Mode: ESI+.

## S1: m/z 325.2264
strong (>30%): 86.096 [C5H12N+] 91.054 [C7H7+] 233.164 [C14H21N2O+ loss of C7H8] 325.227 [C21H29N2O+ precursor]
medium (5-30%): 74.096 84.081 [C5H10N+] 214.122
weak (<5%): 62.060 95.085 289.179
Call: Level 3: C21H29N2O | [M]+ | Denatonium or isomer | C(C(=O)Nc1c(C)cccc1C)[N+](CC)(CC)Cc1ccccc1. Class: Carboxylic acids and derivatives. It comes off at 4.3 min.

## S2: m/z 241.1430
strong (>30%): 199.115 223.132 [C13H19O3+ loss of H2O]
medium (5-30%): 69.070 [C5H9+] 99.044 [C5H7O2+] 107.085 [C8H11+] 121.101 [C9H13+] 125.059 [C7H9O2+] 135.080 [C9H11O+] 139.039 [C7H7O3+] 153.054 [C8H9O3+ loss of C5H12O] 155.070 [C8H11O3+ loss of C5H10O] 165.090 [C10H13O2+ loss of C3H8O2] 167.070 [C9H11O3+ loss of C4H10O] 177.127 [C12H17O+ loss of CH2O2 + H2O] 198.112 200.117 224.136 241.142 [C13H21O4+ precursor]
Call: C13H21O4+; most likely C13H20O4 as [M+H]+. No structure assigned. Confidence 0.92. It comes off at 4.3 min.

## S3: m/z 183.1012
strong (>30%): 183.101 [C10H15O3+ precursor]
medium (5-30%): 72.081 111.044 [C6H7O2+ loss of C4H8O] 113.963 123.044 [C7H7O2+ loss of C3H8O] 123.080 [C8H11O+ loss of C2H4O2] 125.059 [C7H9O2+ loss of C3H6O] 139.075 [C8H11O2+ loss of C2H4O] 165.091 [C10H13O2+ loss of H2O] 167.070 [C9H11O3+ loss of CH4]
weak (<5%): 55.054 [C4H7+] 95.049 [C6H7O+ loss of C4H8O2] 95.085 [C7H11+ loss of C3H4O3] 99.044 [C5H7O2+ loss of C5H8O] 100.075 113.023 [C5H5O3+ loss of C5H10] 119.085 [C9H11+ loss of CH2O2 + H2O] 131.974
Call: The ion is C10H15O3+. Confidence 1.00. It comes off at 4.3 min.

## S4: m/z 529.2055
strong (>30%): 139.039 [C7H7O3+] 203.106 [C13H15O2+] 247.096 [C14H15O4+] 265.106 [C14H17O5+]
medium (5-30%): 83.049 [C5H7O+] 191.106 [C12H15O2+] 219.101 [C13H15O3+] 266.110
weak (<5%): 135.044 [C8H7O2+] 177.090 [C11H13O2+] 403.209
Call: The ion is C28H33O10+. Confidence 0.99. It comes off at 4.3 min.

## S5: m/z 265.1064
strong (>30%): 139.039 [C7H7O3+] 203.106 [C13H15O2+ loss of CH2O3] 247.096 [C14H15O4+ loss of H2O] 265.106 [C14H17O5+ precursor]
medium (5-30%): 83.049 [C5H7O+] 135.044 [C8H7O2+] 159.080 [C11H11O+] 177.091 [C11H13O2+ loss of C3H4O3] 188.083 191.106 [C12H15O2+ loss of C2H2O3] 204.109 219.101 [C13H15O3+ loss of CH2O2]
weak (<5%): 131.085 [C10H11+] 163.111 [C11H15O+]
Call: The ion is C14H17O5+. Confidence 1.00. It comes off at 4.3 min.

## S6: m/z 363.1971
strong (>30%): 163.072 [C6H7N6+] 177.088 [C7H9N6+] 207.098 269.135 [C10H17N6O3+ loss of C3H10O3]
medium (5-30%): 178.092 208.102 225.109 239.124 259.143 287.145 [C10H19N6O4+ loss of C3H8O2]
weak (<5%): 283.151 [C11H19N6O3+ loss of C2H8O3]
Call: C13H27N6O6+; most likely C13H26N6O6 as [M+H]+. No structure assigned. Likely class: Organonitrogen compounds. Confidence 0.94. It comes off at 4.4 min.
Structure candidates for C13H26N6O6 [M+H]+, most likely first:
  COCN(CO)c1nc(N(CO)COC)nc(N(COC)COC)n1 46%
  COCN(COC)c1nc(N(CO)CO)nc(N(COC)COC)n1 23%
  other 31%

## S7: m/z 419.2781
strong (>30%): 81.070 [C6H9+] 93.070 [C7H9+] 95.085 [C7H11+] 107.085 [C8H11+] 109.101 [C8H13+] 121.101 [C9H13+] 365.246 [C25H33O2+ loss of 3 H2O] 383.257 [C25H35O3+ loss of 2 H2O] 401.267 [C25H37O4+ loss of H2O] 419.278 [C25H39O5+ precursor]
medium (5-30%): 111.080 [C7H11O+] 119.085 [C9H11+] 133.101 [C10H13+] 145.101 [C11H13+] 147.116 [C11H15+] 151.111 [C10H15O+] 159.116 [C12H15+] 177.090 [C11H13O2+]
Call: C25H39O5+; most likely C25H38O5 as [M+H]+. No structure assigned. Confidence 0.87. It comes off at 4.4 min.

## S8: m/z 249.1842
strong (>30%): 95.085 [C7H11+] 109.101 [C8H13+] 189.163 [C14H21+ loss of C2H4O2] 231.174 [C16H23O+ loss of H2O] 249.184 [C16H25O2+ precursor]
medium (5-30%): 67.054 [C5H7+] 79.054 [C6H7+] 81.070 [C6H9+] 91.054 [C7H7+] 93.070 [C7H9+] 105.070 [C8H9+] 107.085 [C8H11+] 119.085 [C9H11+] 121.064 [C8H9O+] 133.101 [C10H13+] 135.116 [C10H15+] 139.075 [C8H11O2+] 213.163 [C16H21+ loss of 2 H2O]
Call: The ion is C16H25O2+. Confidence 1.00. It comes off at 4.4 min.

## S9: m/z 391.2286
strong (>30%): 177.088 [C7H9N6+] 207.098 [C8H11N6O+] 283.150
weak (<5%): 253.140
Call: [M+H]+, C15H30N6O6, COCN(COC)c1nc(N(COC)COC)nc(N(COC)COC)n1, Hexa(methoxymethyl)melamine [level 2]. (Organic nitrogen compounds / Organonitrogen compounds). It comes off at 4.4 min.

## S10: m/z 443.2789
strong (>30%): 407.256 [C27H35O3+ loss of 2 H2O] 425.266 [C27H37O4+ loss of H2O] 443.277 [C27H39O5+ precursor]
medium (5-30%): 85.064 [C5H9O+] 93.070 [C7H9+] 95.085 [C7H11+] 107.085 [C8H11+] 109.065 [C7H9O+] 113.059 [C6H9O2+] 121.064 [C8H9O+] 123.080 [C8H11O+] 217.159 [C15H21O+] 283.169 [C19H23O2+] 311.199 [C21H27O2+] 367.224 389.245 [C27H33O2+ loss of 3 H2O] 408.260 426.270
Call: The ion is C27H39O5+. Confidence 1.00. It comes off at 4.4 min.

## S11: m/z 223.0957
strong (>30%): 111.044 [C6H7O2+] 181.085 [C10H13O3+ loss of C2H2O] 223.096 [C12H15O4+ precursor]
medium (5-30%): 93.070 [C7H9+] 107.085 [C8H11+] 113.963 119.085 [C9H11+] 135.080 [C9H11O+ loss of C3H4O3] 145.064 [C10H9O+ loss of C2H6O3] 147.080 [C10H11O+ loss of C2H4O3] 149.023 [C8H5O3+ loss of C4H10O] 149.059 [C9H9O2+ loss of C3H6O2] 159.969 163.075 [C10H11O2+ loss of C2H4O2] 177.090 [C11H13O2+ loss of CH2O2] 183.101 191.070 [C11H11O3+ loss of CH4O] 205.085 [C12H13O3+ loss of H2O]
Call: The ion is C12H15O4+. Confidence 1.00. It comes off at 4.4 min.

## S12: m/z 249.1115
strong (>30%): 83.049 [C5H7O+] 139.039 [C7H7O3+] 249.111 [C14H17O4+ precursor]
medium (5-30%): 109.065 [C7H9O+] 109.101 [C8H13+] 139.075 [C8H11O2+] 143.085 [C11H11+] 145.101 [C11H13+] 161.096 [C11H13O+ loss of C3H4O3] 171.080 [C12H11O+ loss of C2H6O3] 173.096 [C12H13O+ loss of C2H4O3] 175.111 [C12H15O+ loss of C2H2O3] 189.090 [C12H13O2+ loss of C2H4O2] 189.163 203.106 [C13H15O2+ loss of CH2O2] 205.122 [C13H17O2+ loss of CO2] 221.117 [C13H17O3+ loss of CO] 231.101 [C14H15O3+ loss of H2O]
Call: The ion is C14H17O4+. Confidence 1.00. It comes off at 4.4 min.

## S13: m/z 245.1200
strong (>30%): 97.010 [C5H5S+] 149.132 [C11H17+ loss of CH4O3S] 181.104 [C11H17S+ loss of CH2O2 + H2O] 227.109 [C12H19O2S+ loss of H2O] 245.120 [C12H21O3S+ precursor]
medium (5-30%): 67.054 [C5H7+] 69.070 [C5H9+] 79.054 [C6H7+] 81.070 [C6H9+] 93.070 [C7H9+] 105.070 [C8H9+] 107.085 [C8H11+] 111.026 [C6H7S+] 133.101 [C10H13+] 135.117 [C10H15+] 147.116 [C11H15+ loss of CH6O3S] 167.088 [C10H15S+ loss of C2H6O3] 199.114 [C11H19OS+ loss of CH2O2]
Call: The ion is C12H21O3S+. Confidence 0.99. It comes off at 4.4 min.

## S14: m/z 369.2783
strong (>30%): 81.070 [C6H9+] 93.070 [C7H9+] 95.085 [C7H11+] 107.085 [C8H11+] 109.101 [C8H13+] 119.085 [C9H11+] 121.101 [C9H13+] 133.101 [C10H13+] 135.117 [C10H15+] 161.132 [C12H17+] 201.163 [C15H21+] 351.268 [C25H35O+ loss of H2O] 369.278 [C25H37O2+ precursor]
medium (5-30%): 105.070 [C8H9+] 123.116 [C9H15+] 145.101 [C11H13+] 147.116 [C11H15+] 159.116 [C12H15+]
Call: The ion is C25H37O2+. Likely class: Prenol lipids. Confidence 1.00. It comes off at 4.5 min.

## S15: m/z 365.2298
strong (>30%): 71.049 [C4H7O+] 95.085 [C7H11+] 109.101 [C8H13+] 121.101 [C9H13+] 123.044 [C7H7O2+] 147.116 [C11H15+] 189.163 [C14H21+] 311.199 [C21H27O2+ loss of 3 H2O] 329.210 [C21H29O3+ loss of 2 H2O] 347.220 [C21H31O4+ loss of H2O] 365.230 [C21H33O5+ precursor]
medium (5-30%): 95.049 [C6H7O+] 111.080 [C7H11O+] 119.085 [C9H11+] 141.054 [C7H9O3+] 145.101 [C11H13+] 189.091 [C12H13O2+] 221.116 [C13H17O3+]
Call: C21H33O5+; most likely C21H32O5 as [M+H]+. No structure assigned. Confidence 0.90. It comes off at 4.5 min.

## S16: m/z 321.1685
strong (>30%): 121.101 [C9H13+] 123.044 [C7H7O2+] 163.111 [C11H15O+] 181.122 [C11H17O2+] 257.153 [C17H21O2+ loss of CH2O2 + H2O] 267.137 [C18H19O2+ loss of 3 H2O] 285.148 [C18H21O3+ loss of 2 H2O] 303.158 [C18H23O4+ loss of H2O] 321.168 [C18H25O5+ precursor]
medium (5-30%): 95.049 [C6H7O+] 141.054 [C7H9O3+] 145.101 [C11H13+] 161.096 [C11H13O+] 175.111 [C12H15O+] 225.127 [C16H17O+ loss of C2H8O4] 239.142 [C17H19O+ loss of CH6O4] 243.137 [C16H19O2+ loss of C2H6O3] 249.127 [C18H17O+ loss of H8O4]
Call: C18H25O5+; most likely C18H24O5 as [M+H]+. No structure assigned. Confidence 0.97. It comes off at 4.5 min.
Structure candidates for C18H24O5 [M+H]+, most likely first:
  CC12CCC3C(CCC4(O)C(O)C(=O)C=CC34O)C1CCC2=O 4%
  Tricycloalternarene L, CC(CCC(=O)O)C1=CCC2(C)OC3=C(CC12)C(=O)CCC3O 3%
  Tricycloalternarene a, CC(CCC(=O)O)C1=CCC2(C)OC3=C(CC12)C(=O)C(O)CC3 3%
  other 90%

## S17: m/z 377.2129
strong (>30%): 163.072 [C6H7N6+] 177.088 [C7H9N6+] 207.098 [C8H11N6O+]
medium (5-30%): 239.124 269.135 283.150 [C11H19N6O3+ loss of C3H10O3]
weak (<5%): 178.092 208.101 253.140
Call: Level 2: C14H28N6O6 | [M+H]+ | COCN(CO)c1nc(N(COC)COC)nc(N(COC)COC)n1. It comes off at 4.5 min.

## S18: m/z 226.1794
strong (>30%): 180.174 [C12H22N+ loss of CH2O2] 226.179 [C13H24NO2+ precursor]
medium (5-30%): 69.070 [C5H9+] 81.070 [C6H9+] 83.085 [C6H11+] 93.070 [C7H9+] 95.085 [C7H11+] 97.101 [C7H13+] 107.085 [C8H11+] 121.101 [C9H13+] 162.007 163.072 163.148 [C12H19+ loss of CH5NO2] 167.070 173.132 [C13H17+ loss of 2 H2O + NH3] 184.096 208.169 [C13H22NO+ loss of H2O] 209.117
Call: The ion is C13H24NO2+. Confidence 1.00. It comes off at 4.6 min.

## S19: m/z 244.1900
strong (>30%): 226.179 [C13H24NO2+ loss of H2O]
medium (5-30%): 81.070 [C6H9+] 83.085 [C6H11+] 95.085 [C7H11+] 97.101 [C7H13+] 107.085 [C8H11+] 109.101 [C8H13+] 121.101 [C9H13+] 163.148 [C12H19+ loss of CH7NO3] 180.174 [C12H22N+ loss of CH2O2 + H2O] 181.158 [C12H21O+ loss of CH5NO2] 227.109 227.183
weak (<5%): 67.054 [C5H7+] 93.070 [C7H9+] 181.104 198.185 [C12H24NO+ loss of CH2O2]
Call: C13H26NO3+; most likely C13H25NO3 as [M+H]+. No structure assigned. Likely class: Fatty Acyls. Confidence 0.97. It comes off at 4.6 min.
Structure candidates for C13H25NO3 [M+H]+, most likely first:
  13-amino-13-oxotridecanoic acid, NC(=O)CCCCCCCCCCCC(=O)O (in silico) 21%
  other 79%

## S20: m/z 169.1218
strong (>30%): 109.101 [C8H13+ loss of C2H4O2] 133.101 [C10H13+ loss of 2 H2O] 151.111 [C10H15O+ loss of H2O]
medium (5-30%): 67.054 [C5H7+] 79.054 [C6H7+ loss of C4H10O2] 81.070 [C6H9+ loss of C4H8O2] 91.054 [C7H7+ loss of C3H10O2] 93.070 [C7H9+ loss of C3H8O2] 105.070 [C8H9+ loss of C2H8O2] 107.085 [C8H11+ loss of C2H6O2] 123.044 123.116 [C9H15+ loss of CH2O2] 134.104 169.122 [C10H17O2+ precursor]
weak (<5%): 152.115
Call: The ion is C10H17O2+. Likely class: Lactones. Confidence 1.00. It comes off at 4.6 min.

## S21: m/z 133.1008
strong (>30%): 105.070 [C8H9+ loss of C2H4] 133.101 [C10H13+ precursor]
medium (5-30%): 79.054 [C6H7+ loss of C4H6] 91.054 [C7H7+ loss of C3H6] 106.065 106.073
Call: The ion is C10H13+. Confidence 1.00. It comes off at 4.6 min.

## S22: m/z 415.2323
strong (>30%): 58.065 [C3H8N+] 312.170 [C18H22N3O2+]
medium (5-30%): 86.096 [C5H12N+] 132.080 [C9H10N+] 171.149 [C9H19N2O+] 189.102 [C11H13N2O+] 199.144 [C10H19N2O2+] 217.097 [C12H13N2O2+] 238.154 [C12H20N3O2+] 256.180 [C16H22N3+] 302.149 [C16H20N3O3+] 313.173 330.180 [C18H24N3O3+ loss of C4H7NO] 358.212 [C20H28N3O3+ loss of C2H3NO] 415.233 [C22H31N4O4+ precursor]
weak (<5%): 115.086 [C5H11N2O+] 188.070 [C11H10NO2+] 210.160 [C11H20N3O+]
Call: C22H30N4O4, seen as [M+H]+. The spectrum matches Tentoxin, CC(C)CC1NC(=O)C(C)N(C)C(=O)CNC(=O)C(=Cc2ccccc2)N(C)C1=O (MSI level 2). Isomers are not excluded. Belongs to Carboxylic acids and derivatives. It comes off at 4.6 min.

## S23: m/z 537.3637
strong (>30%): 100.112 [C6H14N+] 182.117 [C10H16NO2+] 184.133 [C10H18NO2+] 212.128 [C11H18NO3+]
medium (5-30%): 58.065 [C3H8N+] 70.065 [C4H8N+] 325.211 [C17H29N2O4+] 452.311 [C24H42N3O5+ loss of C4H7NO] 537.364 [C28H49N4O6+ precursor]
Call: C28H49N4O6+; most likely C28H48N4O6 as [M+H]+. No structure assigned. Likely class: Peptidomimetics. Confidence 0.93. It comes off at 4.6 min.

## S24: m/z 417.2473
strong (>30%): 134.096 [C9H12N+] 143.081 [C6H11N2O2+]
medium (5-30%): 58.065 [C3H8N+] 115.086 [C5H11N2O+] 135.100 219.112 [C12H15N2O2+] 238.154 [C12H20N3O2+] 304.165 [C16H22N3O3+] 417.249 [C22H33N4O4+ precursor]
weak (<5%): 162.091 [C10H12NO+] 210.159 [C11H20N3O+] 256.164 [C12H22N3O3+] 314.185 [C18H24N3O2+] 329.185 [C19H25N2O3+ loss of C3H8N2O]
Call: C22H33N4O4+; most likely C22H32N4O4 as [M+H]+. No structure assigned. Likely class: Carboxylic acids and derivatives. Confidence 1.00. It comes off at 4.6 min.
Structure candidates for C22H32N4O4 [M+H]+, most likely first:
  CC(C)CC1N=C(O)C(C)N(C)C(=O)CN=C(O)C(Cc2ccccc2)N(C)C1=O 14%
  CC(C)CC1NC(=O)C(Cc2ccccc2)N(C)C(=O)CNC(=O)C(C)N(C)C1=O (in silico) 3%
  other 83%

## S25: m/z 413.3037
strong (>30%): 253.194 [C19H25+]
medium (5-30%): 85.065 109.101 [C8H13+] 113.059 121.101 [C9H13+] 145.101 [C11H13+] 147.116 [C11H15+] 157.101 [C12H13+] 159.116 [C12H15+] 171.116 [C13H15+] 254.198 271.205 [C19H27O+] 337.251 395.293 [C27H39O2+ loss of H2O] 413.304 [C27H41O3+ precursor]
weak (<5%): 133.101 [C10H13+] 215.179 [C16H23+] 396.297
Call: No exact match. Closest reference: diosgenin, CC1CCC2(OC1)OC1CC3C4CC=C5CC(O)CCC5(C)C4CCC3(C)C1C2C ([M+H-H2O]+ 397.3101), shifted by +15.9949 (+O). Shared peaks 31, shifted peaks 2. That gives C27H41O3+. Treat the relationship as a lead only. It comes off at 4.6 min.

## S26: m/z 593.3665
strong (>30%): 157.101 [C12H13+] 253.194 [C19H25+] 271.205 [C19H27O+]
medium (5-30%): 85.028 [C4H5O2+] 85.065 [C5H9O+] 107.085 [C8H11+] 109.101 [C8H13+] 113.059 [C6H9O2+] 121.101 [C9H13+] 127.039 [C6H7O3+] 133.101 [C10H13+] 145.049 [C6H9O4+] 147.116 [C11H15+] 159.116 [C12H15+] 254.198 433.257 [C25H37O6+] 575.356 [C33H51O8+ loss of H2O] 593.368 [C33H53O9+ precursor]
Call: The ion is C33H53O9+. Likely class: Steroids and steroid derivatives. Confidence 1.00. It comes off at 4.7 min.

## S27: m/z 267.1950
strong (>30%): 71.085 99.080 [C6H11O+] 117.070 [C9H9+] 133.101 [C10H13+] 135.080 [C9H11O+] 231.174 [C16H23O+ loss of 2 H2O] 249.184 [C16H25O2+ loss of H2O]
medium (5-30%): 93.070 [C7H9+] 95.085 [C7H11+] 107.085 [C8H11+] 109.101 [C8H13+] 119.085 [C9H11+] 123.080 [C8H11O+] 127.111 [C8H15O+] 177.088 189.163 203.179 [C15H23+ loss of CH2O2 + H2O] 213.163 [C16H21+ loss of 3 H2O]
Call: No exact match. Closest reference: FA 18:2;O ([M+H]+ 297.2424), shifted by -30.0470 (-C2H6). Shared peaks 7, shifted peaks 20. Formula C16H26O3, [M+H]+. Treat the relationship as a lead only. It comes off at 4.7 min.

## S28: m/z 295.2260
strong (>30%): 67.054 [C5H7+] 71.085 [C5H11+] 81.070 [C6H9+] 93.070 [C7H9+] 95.085 [C7H11+] 97.101 [C7H13+] 99.080 [C6H11O+] 107.085 [C8H11+] 109.101 [C8H13+] 121.101 [C9H13+] 151.111 [C10H15O+] 277.215 [C18H29O2+ loss of H2O] 295.226 [C18H31O3+ precursor]
medium (5-30%): 69.070 [C5H9+] 83.085 [C6H11+] 125.096 [C8H13O+] 135.117 [C10H15+] 147.116 [C11H15+]
Call: The ion is C18H31O3+. Confidence 1.00. It comes off at 4.7 min.

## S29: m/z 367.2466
strong (>30%): 71.085 [C5H11+] 93.070 [C7H9+] 99.080 [C6H11O+] 121.101 [C9H13+] 127.111 [C8H15O+] 133.101 [C10H13+] 141.091 [C8H13O2+] 149.096 [C10H13O+] 159.117 [C12H15+] 161.096 [C11H13O+] 177.127 [C12H17O+] 179.106 [C11H15O2+] 257.189 [C18H25O+] 275.200 [C18H27O2+ loss of C3H8O3] 367.247 [C21H35O5+ precursor]
medium (5-30%): 81.070 [C6H9+] 91.054 [C7H7+] 131.085 [C10H11+]
Call: The ion is C21H35O5+. Confidence 1.00. It comes off at 4.7 min.

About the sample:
Organism or sample type: Alternaria
MS platform: Q Exactive
Method: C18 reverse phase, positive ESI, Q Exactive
Material: fungal culture extract
Time: 3 weeks
Extract: ethyl acetate
Project: Chemical and Genetic Fungal Diversity
